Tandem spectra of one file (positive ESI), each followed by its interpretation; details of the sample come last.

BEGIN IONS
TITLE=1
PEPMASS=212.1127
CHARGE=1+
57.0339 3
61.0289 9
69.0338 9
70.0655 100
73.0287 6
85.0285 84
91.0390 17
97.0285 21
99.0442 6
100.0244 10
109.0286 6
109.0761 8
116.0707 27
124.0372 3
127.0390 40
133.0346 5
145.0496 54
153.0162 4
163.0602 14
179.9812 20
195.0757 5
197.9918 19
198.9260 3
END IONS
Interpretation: The ion is C7H18NO6+. Confidence 0.99. Retention time: 0.3 min.
Annotated peaks: 61.0289: C2H5O2+ (loss of C5H13NO4); 69.0338: C4H5O+ (loss of C3H13NO5); 73.0287: C3H5O2+ (loss of C4H13NO4); 85.0285: C4H5O2+ (loss of C3H13NO4); 91.0390: C3H7O3+ (loss of C4H11NO3); 97.0285: C5H5O2+ (loss of C2H13NO4); 99.0442: C5H7O2+ (loss of C2H11NO4); 109.0286: C6H5O2+ (loss of CH13NO4); 127.0390: C6H7O3+ (loss of CH11NO3); 145.0496: C6H9O4+ (loss of CH9NO2); 163.0602: C6H11O5+ (loss of CH7NO)

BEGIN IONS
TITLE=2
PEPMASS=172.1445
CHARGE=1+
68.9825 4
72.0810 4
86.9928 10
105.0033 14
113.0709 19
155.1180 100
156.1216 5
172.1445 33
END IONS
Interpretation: Likely formula C8H17N3O ([M+H]+, ion C8H18N3O+). Confidence 0.97. Retention time: 0.4 min.
Annotated peaks: 72.0810: C4H10N+ (loss of C4H8N2O); 113.0709: C5H9N2O+ (loss of C3H9N); 155.1180: C8H15N2O+ (loss of NH3); 172.1445: precursor

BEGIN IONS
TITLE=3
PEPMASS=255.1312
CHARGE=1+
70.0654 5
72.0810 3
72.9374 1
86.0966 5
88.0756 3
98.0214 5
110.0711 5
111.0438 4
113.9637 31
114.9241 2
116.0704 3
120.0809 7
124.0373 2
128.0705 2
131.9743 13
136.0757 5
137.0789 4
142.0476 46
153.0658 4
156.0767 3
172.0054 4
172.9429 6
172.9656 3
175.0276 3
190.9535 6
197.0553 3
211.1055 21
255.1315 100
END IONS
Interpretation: Likely formula C10H20N2O4 ([M+Na]+, ion C10H20N2NaO4+). Likely class: Carboxylic acids and derivatives. Confidence 0.96. Retention time: 0.5 min.
Annotated peaks: 70.0654: C4H8N+ (loss of C6H12NNaO4); 72.0810: C4H10N+ (loss of C6H10NNaO4); 86.0966: C5H12N+ (loss of C5H8NNaO4); 88.0756: C4H10NO+ (loss of C6H10NNaO3); 98.0214: C2H5NNaO2+ (loss of C8H15NO2); 111.0438: C6H7O2+ (loss of C4H13N2NaO2); 116.0704: C5H10NO2+ (loss of C5H10NNaO2); 120.0809: C8H10N+ (loss of C2H10NNaO4); 124.0373: C4H7NNaO2+ (loss of C6H13NO2); 136.0757: C8H10NO+ (loss of C2H10NNaO3); 142.0476: C4H9NNaO3+ (loss of C6H11NO); 153.0658: C7H9N2O2+ (loss of C3H11NaO2); 211.1055: C8H16N2NaO3+ (loss of C2H4O); 255.1315: precursor

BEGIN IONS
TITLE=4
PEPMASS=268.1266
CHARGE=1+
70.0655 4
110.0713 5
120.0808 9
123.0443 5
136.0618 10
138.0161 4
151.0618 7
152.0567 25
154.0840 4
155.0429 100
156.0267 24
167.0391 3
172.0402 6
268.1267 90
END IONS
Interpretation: Likely formula C10H19N3O4 ([M+Na]+, ion C10H19N3NaO4+). Likely class: Carboxylic acids and derivatives. This ion alone may not settle the call. Confidence 0.92. Retention time: 0.6 min.
Annotated peaks: 110.0713: C5H8N3+ (loss of C5H11NaO4); 120.0808: C8H10N+ (loss of C2H9N2NaO4); 123.0443: C7H7O2+ (loss of C3H12N3NaO2); 138.0161: C4H5NNaO3+ (loss of C6H14N2O); 154.0840: C6H13NNaO2+ (loss of C4H6N2O2); 155.0429: C4H8N2NaO3+ (loss of C6H11NO); 156.0267: C4H7NNaO4+ (loss of C6H12N2); 268.1267: precursor

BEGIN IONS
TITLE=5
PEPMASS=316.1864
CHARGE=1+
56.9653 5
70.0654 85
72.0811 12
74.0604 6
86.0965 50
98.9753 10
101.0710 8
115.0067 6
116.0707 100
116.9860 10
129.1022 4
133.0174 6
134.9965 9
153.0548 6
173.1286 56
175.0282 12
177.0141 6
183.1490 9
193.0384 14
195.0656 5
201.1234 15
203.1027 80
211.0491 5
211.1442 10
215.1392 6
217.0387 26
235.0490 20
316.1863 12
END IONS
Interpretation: Likely formula C14H25N3O5 ([M+H]+, ion C14H26N3O5+). Confidence 0.92. Retention time: 0.6 min.
Annotated peaks: 70.0654: C4H8N+; 72.0811: C4H10N+; 74.0604: C3H8NO+; 86.0965: C5H12N+; 101.0710: C4H9N2O+; 116.0707: C5H10NO2+; 129.1022: C6H13N2O+ (loss of C8H13NO4); 153.0548: C8H9O3+ (loss of C6H17N3O2); 173.1286: C8H17N2O2+ (loss of C6H9NO3); 183.1490: C10H19N2O+ (loss of C4H7NO4); 201.1234: C9H17N2O3+ (loss of C5H9NO2); 203.1027: C8H15N2O4+ (loss of C6H11NO); 211.1442: C11H19N2O2+ (loss of C3H7NO3); 215.1392: C10H19N2O3+ (loss of C4H7NO2); 316.1863: precursor

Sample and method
Source given for the study: environmental samples
Acquired on: Q Exactive
Preparation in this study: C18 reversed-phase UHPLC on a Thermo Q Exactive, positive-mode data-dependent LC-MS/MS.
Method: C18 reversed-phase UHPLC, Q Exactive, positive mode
Study: EMP 500 Metabolomics
Keywords: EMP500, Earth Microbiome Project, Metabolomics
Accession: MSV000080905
